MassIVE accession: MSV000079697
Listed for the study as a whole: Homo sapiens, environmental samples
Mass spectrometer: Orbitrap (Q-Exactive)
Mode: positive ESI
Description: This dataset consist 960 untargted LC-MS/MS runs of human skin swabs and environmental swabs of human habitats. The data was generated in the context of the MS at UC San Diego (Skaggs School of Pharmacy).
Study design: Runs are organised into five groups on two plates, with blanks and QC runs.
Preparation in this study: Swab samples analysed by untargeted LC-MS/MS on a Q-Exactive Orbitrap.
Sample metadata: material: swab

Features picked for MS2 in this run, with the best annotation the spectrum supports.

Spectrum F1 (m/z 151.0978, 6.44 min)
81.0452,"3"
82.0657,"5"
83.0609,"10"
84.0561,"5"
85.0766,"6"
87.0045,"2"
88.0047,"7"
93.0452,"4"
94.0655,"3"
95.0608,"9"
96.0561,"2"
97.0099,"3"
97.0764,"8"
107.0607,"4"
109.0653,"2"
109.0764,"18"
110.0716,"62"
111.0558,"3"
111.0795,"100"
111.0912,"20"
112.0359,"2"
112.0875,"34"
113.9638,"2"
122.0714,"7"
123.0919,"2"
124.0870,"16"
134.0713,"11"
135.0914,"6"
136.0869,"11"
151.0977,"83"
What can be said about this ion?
Composition C7H11N4+; not identified further.
Annotated peaks: 82.0657 = C5H8N+ (loss of C2H3N3); 83.0609 = C4H7N2+ (loss of C3H4N2); 84.0561 = C3H6N3+ (loss of C4H5N); 85.0766 = C4H9N2+ (loss of C3H2N2); 95.0608 = C5H7N2+ (loss of C2H4N2); 97.0764 = C5H9N2+ (loss of C2H2N2); 109.0764 = C6H9N2+ (loss of CH2N2); 110.0716 = C5H8N3+ (loss of C2H3N); 111.0912 = C6H11N2+ (loss of CN2); 112.0875 = C5H10N3+ (loss of C2HN); 122.0714 = C6H8N3+ (loss of CH3N); 124.0870 = C6H10N3+ (loss of HCN); 134.0713 = C7H8N3+ (loss of NH3); 151.0977 = C7H11N4+ (precursor)

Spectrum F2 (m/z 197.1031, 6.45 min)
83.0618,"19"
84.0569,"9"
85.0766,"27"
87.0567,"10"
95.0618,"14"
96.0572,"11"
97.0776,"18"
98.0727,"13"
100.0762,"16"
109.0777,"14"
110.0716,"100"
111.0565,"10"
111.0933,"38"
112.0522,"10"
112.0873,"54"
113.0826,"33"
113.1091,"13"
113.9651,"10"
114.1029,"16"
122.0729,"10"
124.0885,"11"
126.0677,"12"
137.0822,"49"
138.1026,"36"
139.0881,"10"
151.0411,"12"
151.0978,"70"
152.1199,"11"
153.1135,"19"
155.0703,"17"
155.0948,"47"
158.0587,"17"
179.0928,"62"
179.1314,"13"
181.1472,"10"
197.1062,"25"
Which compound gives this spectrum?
Likely formula C8H12N4O2 ([M+H]+, ion C8H13N4O2+).
Annotated peaks: 85.0766 = C4H9N2+ (loss of C4H4N2O2); 100.0762 = C5H10NO+ (loss of C3H3N3O); 110.0716 = C5H8N3+ (loss of C3H5NO2); 111.0565 = C5H7N2O+ (loss of C3H6N2O); 112.0873 = C5H10N3+ (loss of C3H3NO2); 113.0826 = C4H9N4+ (loss of C4H4O2); 114.1029 = C5H12N3+ (loss of C3HNO2); 137.0822 = C6H9N4+ (loss of C2H4O2); 138.1026 = C7H12N3+ (loss of CHNO2); 151.0978 = C7H11N4+ (loss of CH2O2); 153.1135 = C7H13N4+ (loss of CO2); 155.0703 = C6H9N3O2+•; 179.0928 = C8H11N4O+ (loss of H2O); 197.1062 = C8H13N4O2+ (precursor)
Possible structures for C8H12N4O2 [M+H]+ (probability): 2-acetamido-3-(1H-imidazol-5-yl)propanamide, CC(=O)NC(Cc1cnc[nH]1)C(N)=O (9%); N-acetyl-2-amino-3-(1H-imidazol-5-yl)propanamide, CC(=O)NC(=O)C(N)Cc1cnc[nH]1 (6%); CC(=N)NC(Cc1cnc[nH]1)C(=O)O (in silico) (3%); something else (82%)

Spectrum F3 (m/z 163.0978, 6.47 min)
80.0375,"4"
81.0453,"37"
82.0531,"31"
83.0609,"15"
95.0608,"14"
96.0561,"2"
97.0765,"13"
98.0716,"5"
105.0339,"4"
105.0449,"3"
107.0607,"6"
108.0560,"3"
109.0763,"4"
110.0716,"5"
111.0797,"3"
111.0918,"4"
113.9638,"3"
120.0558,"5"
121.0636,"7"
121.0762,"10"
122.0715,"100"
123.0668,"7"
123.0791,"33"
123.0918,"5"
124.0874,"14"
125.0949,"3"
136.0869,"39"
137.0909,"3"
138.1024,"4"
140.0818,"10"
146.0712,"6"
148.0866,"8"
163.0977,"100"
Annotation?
Composition C8H11N4+; not identified further.
Annotated peaks: 81.0453 = C4H5N2+ (loss of C4H6N2); 83.0609 = C4H7N2+ (loss of C4H4N2); 95.0608 = C5H7N2+ (loss of C3H4N2); 97.0765 = C5H9N2+ (loss of C3H2N2); 98.0716 = C4H8N3+ (loss of C4H3N); 107.0607 = C6H7N2+ (loss of C2H4N2); 109.0763 = C6H9N2+ (loss of C2H2N2); 110.0716 = C5H8N3+ (loss of C3H3N); 120.0558 = C6H6N3+ (loss of C2H5N); 121.0762 = C7H9N2+ (loss of CH2N2); 122.0715 = C6H8N3+ (loss of C2H3N); 123.0668 = C5H7N4+ (loss of C3H4); 123.0791 = C6H9N3+•; 123.0918 = C7H11N2+ (loss of CN2); 124.0874 = C6H10N3+ (loss of C2HN); 136.0869 = C7H10N3+ (loss of HCN); 146.0712 = C8H8N3+ (loss of NH3); 163.0977 = C8H11N4+ (precursor)

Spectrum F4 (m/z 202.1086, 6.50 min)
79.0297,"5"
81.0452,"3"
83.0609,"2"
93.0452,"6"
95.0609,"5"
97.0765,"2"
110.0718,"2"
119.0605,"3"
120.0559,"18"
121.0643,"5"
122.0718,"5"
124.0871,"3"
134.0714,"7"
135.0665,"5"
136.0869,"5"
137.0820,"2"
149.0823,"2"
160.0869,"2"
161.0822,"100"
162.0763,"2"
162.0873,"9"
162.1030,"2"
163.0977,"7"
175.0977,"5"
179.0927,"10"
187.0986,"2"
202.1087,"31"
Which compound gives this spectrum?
Composition C10H12N5+; not identified further.
Annotated peaks: 79.0297 = C4H3N2+ (loss of C6H9N3); 93.0452 = C5H5N2+ (loss of C5H7N3); 95.0609 = C5H7N2+ (loss of C5H5N3); 120.0559 = C6H6N3+ (loss of C4H6N2); 122.0718 = C6H8N3+ (loss of C4H4N2); 134.0714 = C7H8N3+ (loss of C3H4N2); 135.0665 = C6H7N4+ (loss of C4H5N); 136.0869 = C7H10N3+ (loss of C3H2N2); 161.0822 = C8H9N4+ (loss of C2H3N); 163.0977 = C8H11N4+ (loss of C2HN); 175.0977 = C9H11N4+ (loss of HCN); 202.1087 = C10H12N5+ (precursor)

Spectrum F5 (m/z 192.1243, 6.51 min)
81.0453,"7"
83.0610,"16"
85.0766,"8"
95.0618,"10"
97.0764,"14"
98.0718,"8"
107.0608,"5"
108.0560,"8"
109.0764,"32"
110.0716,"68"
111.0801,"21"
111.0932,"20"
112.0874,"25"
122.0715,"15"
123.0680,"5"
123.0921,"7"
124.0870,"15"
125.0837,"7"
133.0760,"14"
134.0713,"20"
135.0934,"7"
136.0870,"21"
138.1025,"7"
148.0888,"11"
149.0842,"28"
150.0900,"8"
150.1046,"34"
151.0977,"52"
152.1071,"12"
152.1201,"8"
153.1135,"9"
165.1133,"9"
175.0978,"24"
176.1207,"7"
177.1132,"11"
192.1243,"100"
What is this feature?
Composition C9H14N5+; not identified further.
Annotated peaks: 81.0453 = C4H5N2+ (loss of C5H9N3); 83.0610 = C4H7N2+ (loss of C5H7N3); 85.0766 = C4H9N2+ (loss of C5H5N3); 97.0764 = C5H9N2+ (loss of C4H5N3); 98.0718 = C4H8N3+ (loss of C5H6N2); 107.0608 = C6H7N2+ (loss of C3H7N3); 108.0560 = C5H6N3+ (loss of C4H8N2); 109.0764 = C6H9N2+ (loss of C3H5N3); 110.0716 = C5H8N3+ (loss of C4H6N2); 112.0874 = C5H10N3+ (loss of C4H4N2); 122.0715 = C6H8N3+ (loss of C3H6N2); 123.0921 = C7H11N2+ (loss of C2H3N3); 124.0870 = C6H10N3+ (loss of C3H4N2); 133.0760 = C8H9N2+ (loss of CH5N3); 134.0713 = C7H8N3+ (loss of C2H6N2); 136.0870 = C7H10N3+ (loss of C2H4N2); 138.1025 = C7H12N3+ (loss of C2H2N2); 151.0977 = C7H11N4+ (loss of C2H3N); 152.1071 = C7H12N4+•; 153.1135 = C7H13N4+ (loss of C2HN); 165.1133 = C8H13N4+ (loss of HCN); 175.0978 = C9H11N4+ (loss of NH3); 192.1243 = C9H14N5+ (precursor)

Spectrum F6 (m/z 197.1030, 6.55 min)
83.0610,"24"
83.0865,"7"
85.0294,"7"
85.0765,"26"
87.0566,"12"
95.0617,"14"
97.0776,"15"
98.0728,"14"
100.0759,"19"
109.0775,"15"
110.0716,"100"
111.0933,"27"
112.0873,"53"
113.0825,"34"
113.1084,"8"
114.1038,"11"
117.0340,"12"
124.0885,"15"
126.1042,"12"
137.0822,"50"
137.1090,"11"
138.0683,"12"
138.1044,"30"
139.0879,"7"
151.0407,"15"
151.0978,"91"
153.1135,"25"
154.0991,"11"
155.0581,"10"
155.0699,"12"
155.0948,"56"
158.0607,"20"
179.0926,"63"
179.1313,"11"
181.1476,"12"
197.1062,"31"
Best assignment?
Likely formula C8H12N4O2 ([M+H]+, ion C8H13N4O2+).
Annotated peaks: 83.0610 = C4H7N2+ (loss of C4H6N2O2); 83.0865 = C6H11+ (loss of C2H2N4O2); 85.0294 = C4H5O2+ (loss of C4H8N4); 85.0765 = C4H9N2+ (loss of C4H4N2O2); 87.0566 = C3H7N2O+ (loss of C5H6N2O); 95.0617 = C5H7N2+ (loss of C3H6N2O2); 100.0759 = C5H10NO+ (loss of C3H3N3O); 110.0716 = C5H8N3+ (loss of C3H5NO2); 112.0873 = C5H10N3+ (loss of C3H3NO2); 113.0825 = C4H9N4+ (loss of C4H4O2); 113.1084 = C6H13N2+ (loss of C2N2O2); 114.1038 = C5H12N3+ (loss of C3HNO2); 137.0822 = C6H9N4+ (loss of C2H4O2); 139.0879 = C7H11N2O+ (loss of CH2N2O); 151.0978 = C7H11N4+ (loss of CH2O2); 153.1135 = C7H13N4+ (loss of CO2); 155.0699 = C6H9N3O2+•; 179.0926 = C8H11N4O+ (loss of H2O); 197.1062 = C8H13N4O2+ (precursor)
Possible structures for C8H12N4O2 [M+H]+ (probability): 2-acetamido-3-(1H-imidazol-5-yl)propanamide, CC(=O)NC(Cc1cnc[nH]1)C(N)=O (9%); N-acetyl-2-amino-3-(1H-imidazol-5-yl)propanamide, CC(=O)NC(=O)C(N)Cc1cnc[nH]1 (6%); CC(=N)NC(Cc1cnc[nH]1)C(=O)O (in silico) (3%); something else (82%)

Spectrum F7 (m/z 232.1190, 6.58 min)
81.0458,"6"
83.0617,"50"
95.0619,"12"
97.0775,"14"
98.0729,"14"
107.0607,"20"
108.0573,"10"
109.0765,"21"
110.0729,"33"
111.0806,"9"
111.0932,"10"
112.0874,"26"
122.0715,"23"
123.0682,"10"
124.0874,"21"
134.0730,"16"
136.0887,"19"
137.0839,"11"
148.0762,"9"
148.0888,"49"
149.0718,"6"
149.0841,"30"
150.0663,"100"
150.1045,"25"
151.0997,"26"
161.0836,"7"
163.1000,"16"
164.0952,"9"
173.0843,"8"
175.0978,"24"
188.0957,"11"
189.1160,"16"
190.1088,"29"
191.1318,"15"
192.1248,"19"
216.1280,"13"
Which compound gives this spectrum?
Composition C11H14N5O+; not identified further. Another ion of the same compound would help confirm this.
Annotated peaks: 81.0458 = C4H5N2+ (loss of C7H9N3O); 107.0607 = C6H7N2+ (loss of C5H7N3O); 108.0573 = C7H8O+•; 109.0765 = C6H9N2+ (loss of C5H5N3O); 111.0806 = C7H11O+ (loss of C4H3N5); 112.0874 = C5H10N3+ (loss of C6H4N2O); 122.0715 = C6H8N3+ (loss of C5H6N2O); 123.0682 = C7H9NO+•; 124.0874 = C6H10N3+ (loss of C5H4N2O); 137.0839 = C8H11NO+•; 148.0762 = C9H10NO+ (loss of C2H4N4); 149.0718 = C8H9N2O+ (loss of C3H5N3); 149.0841 = C9H11NO+•; 150.0663 = C7H8N3O+ (loss of C4H6N2); 151.0997 = C9H13NO+•; 175.0978 = C9H11N4+ (loss of C2H3NO); 190.1088 = C9H12N5+ (loss of C2H2O)

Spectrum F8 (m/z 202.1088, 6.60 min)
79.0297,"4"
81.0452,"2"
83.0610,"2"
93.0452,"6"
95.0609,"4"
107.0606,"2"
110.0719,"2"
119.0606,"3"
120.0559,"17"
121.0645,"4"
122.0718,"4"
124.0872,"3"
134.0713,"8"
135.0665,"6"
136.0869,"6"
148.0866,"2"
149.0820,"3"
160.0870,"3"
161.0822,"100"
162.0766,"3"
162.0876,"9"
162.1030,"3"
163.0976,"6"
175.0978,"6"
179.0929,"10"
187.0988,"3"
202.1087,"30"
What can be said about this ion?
Composition C10H12N5+; not identified further.
Annotated peaks: 93.0452 = C5H5N2+ (loss of C5H7N3); 95.0609 = C5H7N2+ (loss of C5H5N3); 120.0559 = C6H6N3+ (loss of C4H6N2); 122.0718 = C6H8N3+ (loss of C4H4N2); 134.0713 = C7H8N3+ (loss of C3H4N2); 135.0665 = C6H7N4+ (loss of C4H5N); 136.0869 = C7H10N3+ (loss of C3H2N2); 161.0822 = C8H9N4+ (loss of C2H3N); 163.0976 = C8H11N4+ (loss of C2HN); 175.0978 = C9H11N4+ (loss of HCN); 202.1087 = C10H12N5+ (precursor)

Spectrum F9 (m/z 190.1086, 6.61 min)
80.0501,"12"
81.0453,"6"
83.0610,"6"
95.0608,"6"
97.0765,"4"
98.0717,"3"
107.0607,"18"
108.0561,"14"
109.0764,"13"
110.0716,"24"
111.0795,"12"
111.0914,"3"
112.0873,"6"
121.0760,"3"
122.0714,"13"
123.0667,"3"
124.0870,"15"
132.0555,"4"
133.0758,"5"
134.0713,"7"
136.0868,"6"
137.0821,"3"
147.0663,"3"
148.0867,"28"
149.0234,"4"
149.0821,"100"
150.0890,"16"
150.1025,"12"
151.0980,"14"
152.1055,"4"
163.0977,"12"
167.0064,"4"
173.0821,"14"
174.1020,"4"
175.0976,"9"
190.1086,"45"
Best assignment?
Composition C9H12N5+; not identified further.
Annotated peaks: 80.0501 = C5H6N+ (loss of C4H6N4); 81.0453 = C4H5N2+ (loss of C5H7N3); 83.0610 = C4H7N2+ (loss of C5H5N3); 95.0608 = C5H7N2+ (loss of C4H5N3); 97.0765 = C5H9N2+ (loss of C4H3N3); 107.0607 = C6H7N2+ (loss of C3H5N3); 108.0561 = C5H6N3+ (loss of C4H6N2); 109.0764 = C6H9N2+ (loss of C3H3N3); 110.0716 = C5H8N3+ (loss of C4H4N2); 112.0873 = C5H10N3+ (loss of C4H2N2); 122.0714 = C6H8N3+ (loss of C3H4N2); 124.0870 = C6H10N3+ (loss of C3H2N2); 133.0758 = C8H9N2+ (loss of CH3N3); 134.0713 = C7H8N3+ (loss of C2H4N2); 136.0868 = C7H10N3+ (loss of C2H2N2); 148.0867 = C8H10N3+ (loss of CH2N2); 149.0821 = C7H9N4+ (loss of C2H3N); 150.1025 = C8H12N3+ (loss of CN2); 151.0980 = C7H11N4+ (loss of C2HN); 163.0977 = C8H11N4+ (loss of HCN); 173.0821 = C9H9N4+ (loss of NH3); 190.1086 = C9H12N5+ (precursor)

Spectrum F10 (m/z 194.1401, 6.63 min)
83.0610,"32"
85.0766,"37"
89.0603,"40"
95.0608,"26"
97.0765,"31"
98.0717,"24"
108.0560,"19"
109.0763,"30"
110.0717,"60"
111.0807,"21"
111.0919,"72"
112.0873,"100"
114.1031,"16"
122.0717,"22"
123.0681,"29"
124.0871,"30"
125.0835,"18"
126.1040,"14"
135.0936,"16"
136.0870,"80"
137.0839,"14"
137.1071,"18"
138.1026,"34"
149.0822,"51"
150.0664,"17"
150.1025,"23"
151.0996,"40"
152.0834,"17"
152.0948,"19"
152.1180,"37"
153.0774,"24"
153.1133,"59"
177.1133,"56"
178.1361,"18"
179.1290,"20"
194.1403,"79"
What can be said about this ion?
Composition C9H16N5+; not identified further.
Annotated peaks: 83.0610 = C4H7N2+ (loss of C5H9N3); 85.0766 = C4H9N2+ (loss of C5H7N3); 95.0608 = C5H7N2+ (loss of C4H9N3); 97.0765 = C5H9N2+ (loss of C4H7N3); 98.0717 = C4H8N3+ (loss of C5H8N2); 108.0560 = C5H6N3+ (loss of C4H10N2); 109.0763 = C6H9N2+ (loss of C3H7N3); 110.0717 = C5H8N3+ (loss of C4H8N2); 111.0919 = C6H11N2+ (loss of C3H5N3); 112.0873 = C5H10N3+ (loss of C4H6N2); 114.1031 = C5H12N3+ (loss of C4H4N2); 122.0717 = C6H8N3+ (loss of C3H8N2); 124.0871 = C6H10N3+ (loss of C3H6N2); 125.0835 = C5H9N4+ (loss of C4H7N); 136.0870 = C7H10N3+ (loss of C2H6N2); 137.1071 = C8H13N2+ (loss of CH3N3); 138.1026 = C7H12N3+ (loss of C2H4N2); 149.0822 = C7H9N4+ (loss of C2H7N); 150.1025 = C8H12N3+ (loss of CH4N2); 152.1180 = C8H14N3+ (loss of CH2N2); 153.1133 = C7H13N4+ (loss of C2H3N); 194.1403 = C9H16N5+ (precursor)

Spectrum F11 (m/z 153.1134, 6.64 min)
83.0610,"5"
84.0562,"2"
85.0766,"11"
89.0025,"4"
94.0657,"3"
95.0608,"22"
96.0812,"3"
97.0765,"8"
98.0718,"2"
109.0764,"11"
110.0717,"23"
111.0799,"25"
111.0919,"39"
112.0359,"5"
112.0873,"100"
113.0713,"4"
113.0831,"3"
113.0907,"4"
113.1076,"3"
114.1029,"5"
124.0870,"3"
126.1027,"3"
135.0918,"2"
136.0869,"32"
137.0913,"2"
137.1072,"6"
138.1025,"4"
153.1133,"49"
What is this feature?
Composition C7H13N4+; not identified further.
Annotated peaks: 83.0610 = C4H7N2+ (loss of C3H6N2); 85.0766 = C4H9N2+ (loss of C3H4N2); 95.0608 = C5H7N2+ (loss of C2H6N2); 97.0765 = C5H9N2+ (loss of C2H4N2); 109.0764 = C6H9N2+ (loss of CH4N2); 110.0717 = C5H8N3+ (loss of C2H5N); 111.0919 = C6H11N2+ (loss of CH2N2); 112.0873 = C5H10N3+ (loss of C2H3N); 114.1029 = C5H12N3+ (loss of C2HN); 136.0869 = C7H10N3+ (loss of NH3); 153.1133 = C7H13N4+ (precursor)

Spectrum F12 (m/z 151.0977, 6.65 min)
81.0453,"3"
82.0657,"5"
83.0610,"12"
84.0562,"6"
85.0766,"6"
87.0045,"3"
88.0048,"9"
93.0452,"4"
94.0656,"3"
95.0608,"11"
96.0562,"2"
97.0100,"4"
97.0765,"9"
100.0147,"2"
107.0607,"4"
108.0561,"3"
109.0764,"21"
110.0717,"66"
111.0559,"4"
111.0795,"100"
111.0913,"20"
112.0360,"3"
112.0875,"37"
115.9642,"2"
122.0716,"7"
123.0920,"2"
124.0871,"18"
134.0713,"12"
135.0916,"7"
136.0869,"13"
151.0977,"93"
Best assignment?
Composition C7H11N4+; not identified further.
Annotated peaks: 82.0657 = C5H8N+ (loss of C2H3N3); 83.0610 = C4H7N2+ (loss of C3H4N2); 84.0562 = C3H6N3+ (loss of C4H5N); 85.0766 = C4H9N2+ (loss of C3H2N2); 93.0452 = C5H5N2+ (loss of C2H6N2); 95.0608 = C5H7N2+ (loss of C2H4N2); 97.0765 = C5H9N2+ (loss of C2H2N2); 109.0764 = C6H9N2+ (loss of CH2N2); 110.0717 = C5H8N3+ (loss of C2H3N); 111.0913 = C6H11N2+ (loss of CN2); 112.0875 = C5H10N3+ (loss of C2HN); 122.0716 = C6H8N3+ (loss of CH3N); 124.0871 = C6H10N3+ (loss of HCN); 134.0713 = C7H8N3+ (loss of NH3); 151.0977 = C7H11N4+ (precursor)

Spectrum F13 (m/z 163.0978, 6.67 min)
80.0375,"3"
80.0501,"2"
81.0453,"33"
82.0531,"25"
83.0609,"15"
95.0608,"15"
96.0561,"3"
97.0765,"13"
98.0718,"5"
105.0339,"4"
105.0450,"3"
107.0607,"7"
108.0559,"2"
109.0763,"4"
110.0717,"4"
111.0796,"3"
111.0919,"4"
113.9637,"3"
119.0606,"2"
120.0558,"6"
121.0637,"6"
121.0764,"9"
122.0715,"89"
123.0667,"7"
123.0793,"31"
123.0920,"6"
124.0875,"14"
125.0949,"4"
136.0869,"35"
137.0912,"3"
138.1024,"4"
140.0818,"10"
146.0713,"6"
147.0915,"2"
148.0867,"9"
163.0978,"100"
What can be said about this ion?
Composition C8H11N4+; not identified further.
Annotated peaks: 81.0453 = C4H5N2+ (loss of C4H6N2); 83.0609 = C4H7N2+ (loss of C4H4N2); 95.0608 = C5H7N2+ (loss of C3H4N2); 97.0765 = C5H9N2+ (loss of C3H2N2); 98.0718 = C4H8N3+ (loss of C4H3N); 107.0607 = C6H7N2+ (loss of C2H4N2); 109.0763 = C6H9N2+ (loss of C2H2N2); 110.0717 = C5H8N3+ (loss of C3H3N); 120.0558 = C6H6N3+ (loss of C2H5N); 121.0764 = C7H9N2+ (loss of CH2N2); 122.0715 = C6H8N3+ (loss of C2H3N); 123.0667 = C5H7N4+ (loss of C3H4); 123.0793 = C6H9N3+•; 123.0920 = C7H11N2+ (loss of CN2); 124.0875 = C6H10N3+ (loss of C2HN); 136.0869 = C7H10N3+ (loss of HCN); 146.0713 = C8H8N3+ (loss of NH3); 163.0978 = C8H11N4+ (precursor)

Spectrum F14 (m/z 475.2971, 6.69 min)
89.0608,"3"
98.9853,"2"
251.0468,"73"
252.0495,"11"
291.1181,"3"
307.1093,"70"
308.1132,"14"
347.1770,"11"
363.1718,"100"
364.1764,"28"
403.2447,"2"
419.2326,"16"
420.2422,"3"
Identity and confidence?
Likely formula C28H43O4P ([M+H]+, ion C28H44O4P+). Class: Organic phosphoric acids and derivatives.
Annotated peaks: 251.0468 = C12H12O4P+; 307.1093 = C16H20O4P+ (loss of C12H24); 347.1770 = C20H28O3P+ (loss of C8H16O); 363.1718 = C20H28O4P+ (loss of C8H16)
Possible structures for C28H43O4P [M+H]+ (probability): bis(2,4-ditert-butylphenyl) hydrogen phosphate, CC(C)(C)c1ccc(OP(=O)(O)Oc2ccc(C(C)(C)C)cc2C(C)(C)C)c(C(C)(C)C)c1 (30%); bis(2,6-ditert-butylphenyl) hydrogen phosphate, CC(C)(C)c1cccc(C(C)(C)C)c1OP(=O)(O)Oc1c(C(C)(C)C)cccc1C(C)(C)C (7%); CC(C)(C)CC(C)(C)c1ccc(OP(=O)(O)Oc2ccc(C(C)(C)CC(C)(C)C)cc2)cc1 (4%); bis(3,5-ditert-butylphenyl) hydrogen phosphate, CC(C)(C)c1cc(OP(=O)(O)Oc2cc(C(C)(C)C)cc(C(C)(C)C)c2)cc(C(C)(C)C)c1 (3%); something else (56%)

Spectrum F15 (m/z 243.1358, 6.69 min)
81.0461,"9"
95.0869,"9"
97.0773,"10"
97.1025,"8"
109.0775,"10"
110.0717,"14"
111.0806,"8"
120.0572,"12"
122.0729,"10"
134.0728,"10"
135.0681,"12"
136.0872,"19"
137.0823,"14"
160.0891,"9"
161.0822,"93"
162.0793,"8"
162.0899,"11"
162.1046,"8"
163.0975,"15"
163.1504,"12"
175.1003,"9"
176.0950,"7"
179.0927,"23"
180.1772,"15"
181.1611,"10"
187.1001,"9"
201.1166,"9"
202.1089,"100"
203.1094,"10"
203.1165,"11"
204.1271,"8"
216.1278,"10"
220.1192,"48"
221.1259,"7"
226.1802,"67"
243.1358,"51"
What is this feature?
Composition C12H15N6+; not identified further. Another ion of the same compound would help confirm this.
Annotated peaks: 97.0773 = C5H9N2+ (loss of C7H6N4); 110.0717 = C5H8N3+ (loss of C7H7N3); 136.0872 = C7H10N3+ (loss of C5H5N3); 137.0823 = C6H9N4+ (loss of C6H6N2); 161.0822 = C8H9N4+ (loss of C4H6N2); 162.0899 = C8H10N4+•; 163.0975 = C8H11N4+ (loss of C4H4N2); 202.1089 = C10H12N5+ (loss of C2H3N); 203.1165 = C10H13N5+•; 243.1358 = C12H15N6+ (precursor)

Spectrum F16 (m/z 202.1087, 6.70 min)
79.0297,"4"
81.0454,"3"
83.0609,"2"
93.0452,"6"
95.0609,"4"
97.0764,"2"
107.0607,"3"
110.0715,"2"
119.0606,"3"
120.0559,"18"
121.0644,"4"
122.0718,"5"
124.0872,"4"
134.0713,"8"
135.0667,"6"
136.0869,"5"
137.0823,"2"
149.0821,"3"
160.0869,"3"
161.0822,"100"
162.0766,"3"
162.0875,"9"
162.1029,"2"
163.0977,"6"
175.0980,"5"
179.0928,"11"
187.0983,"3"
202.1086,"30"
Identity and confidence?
Composition C10H12N5+; not identified further.
Annotated peaks: 79.0297 = C4H3N2+ (loss of C6H9N3); 93.0452 = C5H5N2+ (loss of C5H7N3); 95.0609 = C5H7N2+ (loss of C5H5N3); 120.0559 = C6H6N3+ (loss of C4H6N2); 122.0718 = C6H8N3+ (loss of C4H4N2); 134.0713 = C7H8N3+ (loss of C3H4N2); 135.0667 = C6H7N4+ (loss of C4H5N); 136.0869 = C7H10N3+ (loss of C3H2N2); 161.0822 = C8H9N4+ (loss of C2H3N); 163.0977 = C8H11N4+ (loss of C2HN); 175.0980 = C9H11N4+ (loss of HCN); 202.1086 = C10H12N5+ (precursor)

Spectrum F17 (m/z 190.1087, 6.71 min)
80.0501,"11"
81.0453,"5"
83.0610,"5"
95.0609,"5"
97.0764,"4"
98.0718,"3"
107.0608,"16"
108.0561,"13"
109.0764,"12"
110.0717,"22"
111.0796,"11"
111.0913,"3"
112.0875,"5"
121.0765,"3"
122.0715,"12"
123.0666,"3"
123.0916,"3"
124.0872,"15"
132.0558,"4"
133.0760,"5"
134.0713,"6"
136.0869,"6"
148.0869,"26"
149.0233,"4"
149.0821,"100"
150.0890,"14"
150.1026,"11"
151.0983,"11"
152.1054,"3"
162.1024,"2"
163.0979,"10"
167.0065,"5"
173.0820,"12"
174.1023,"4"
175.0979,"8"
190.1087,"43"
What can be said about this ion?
Composition C9H12N5+; not identified further.
Annotated peaks: 80.0501 = C5H6N+ (loss of C4H6N4); 81.0453 = C4H5N2+ (loss of C5H7N3); 83.0610 = C4H7N2+ (loss of C5H5N3); 95.0609 = C5H7N2+ (loss of C4H5N3); 107.0608 = C6H7N2+ (loss of C3H5N3); 108.0561 = C5H6N3+ (loss of C4H6N2); 109.0764 = C6H9N2+ (loss of C3H3N3); 110.0717 = C5H8N3+ (loss of C4H4N2); 112.0875 = C5H10N3+ (loss of C4H2N2); 122.0715 = C6H8N3+ (loss of C3H4N2); 124.0872 = C6H10N3+ (loss of C3H2N2); 133.0760 = C8H9N2+ (loss of CH3N3); 134.0713 = C7H8N3+ (loss of C2H4N2); 136.0869 = C7H10N3+ (loss of C2H2N2); 148.0869 = C8H10N3+ (loss of CH2N2); 149.0821 = C7H9N4+ (loss of C2H3N); 150.1026 = C8H12N3+ (loss of CN2); 151.0983 = C7H11N4+ (loss of C2HN); 163.0979 = C8H11N4+ (loss of HCN); 173.0820 = C9H9N4+ (loss of NH3); 190.1087 = C9H12N5+ (precursor)

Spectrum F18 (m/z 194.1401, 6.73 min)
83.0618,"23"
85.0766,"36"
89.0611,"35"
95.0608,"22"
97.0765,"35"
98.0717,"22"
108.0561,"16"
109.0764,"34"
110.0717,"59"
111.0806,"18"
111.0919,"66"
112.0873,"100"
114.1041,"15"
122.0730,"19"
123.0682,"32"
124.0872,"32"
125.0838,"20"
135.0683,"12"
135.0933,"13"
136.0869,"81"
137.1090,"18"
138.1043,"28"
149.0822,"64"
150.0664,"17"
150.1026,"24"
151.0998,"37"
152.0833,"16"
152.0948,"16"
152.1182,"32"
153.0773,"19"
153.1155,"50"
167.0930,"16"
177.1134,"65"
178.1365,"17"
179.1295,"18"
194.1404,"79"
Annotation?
Composition C9H16N5+; not identified further.
Annotated peaks: 85.0766 = C4H9N2+ (loss of C5H7N3); 95.0608 = C5H7N2+ (loss of C4H9N3); 97.0765 = C5H9N2+ (loss of C4H7N3); 98.0717 = C4H8N3+ (loss of C5H8N2); 108.0561 = C5H6N3+ (loss of C4H10N2); 109.0764 = C6H9N2+ (loss of C3H7N3); 110.0717 = C5H8N3+ (loss of C4H8N2); 111.0919 = C6H11N2+ (loss of C3H5N3); 112.0873 = C5H10N3+ (loss of C4H6N2); 124.0872 = C6H10N3+ (loss of C3H6N2); 136.0869 = C7H10N3+ (loss of C2H6N2); 149.0822 = C7H9N4+ (loss of C2H7N); 150.1026 = C8H12N3+ (loss of CH4N2); 152.1182 = C8H14N3+ (loss of CH2N2); 194.1404 = C9H16N5+ (precursor)
